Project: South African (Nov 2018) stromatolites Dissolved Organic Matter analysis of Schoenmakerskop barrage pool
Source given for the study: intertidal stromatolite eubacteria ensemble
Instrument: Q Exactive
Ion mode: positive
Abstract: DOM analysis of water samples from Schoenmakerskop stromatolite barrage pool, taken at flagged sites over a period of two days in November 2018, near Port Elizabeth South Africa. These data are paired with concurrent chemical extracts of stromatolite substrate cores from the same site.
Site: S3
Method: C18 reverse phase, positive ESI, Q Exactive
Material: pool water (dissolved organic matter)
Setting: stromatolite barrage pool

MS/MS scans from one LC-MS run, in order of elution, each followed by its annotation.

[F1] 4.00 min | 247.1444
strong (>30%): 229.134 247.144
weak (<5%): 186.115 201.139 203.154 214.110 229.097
The ion is C14H19N2O2+.
Assigned peaks: m/z 247.144 precursor | m/z 229.134 C14H17N2O+ (loss of H2O) | m/z 201.139 C13H17N2+ (loss of CH2O2)

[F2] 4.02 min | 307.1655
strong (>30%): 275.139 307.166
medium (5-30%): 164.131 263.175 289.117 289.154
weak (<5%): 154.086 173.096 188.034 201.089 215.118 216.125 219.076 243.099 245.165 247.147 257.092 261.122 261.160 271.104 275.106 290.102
Tentative composition C16H23N2O4+.
Assigned peaks: m/z 307.166 precursor | m/z 289.154 C16H21N2O3+ (loss of H2O) | m/z 275.139 C15H19N2O3+ (loss of CH4O) | m/z 263.175 C15H23N2O2+ (loss of CO2) | m/z 261.160 C15H21N2O2+ (loss of CH2O2) | m/z 245.165 C15H21N2O+ (loss of CH2O3) | m/z 215.118 C13H15N2O+ (loss of C3H8O3) | m/z 164.131 C10H16N2+• | m/z 154.086 C8H12NO2+

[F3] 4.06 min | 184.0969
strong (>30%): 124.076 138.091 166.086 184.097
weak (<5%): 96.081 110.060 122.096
The ion is C9H14NO3+.
Assigned peaks: m/z 184.097 precursor | m/z 166.086 C9H12NO2+ (loss of H2O) | m/z 138.091 C8H12NO+ (loss of CH2O2) | m/z 124.076 C7H10NO+ (loss of C2H4O2) | m/z 110.060 C6H8NO+ (loss of C3H6O2)
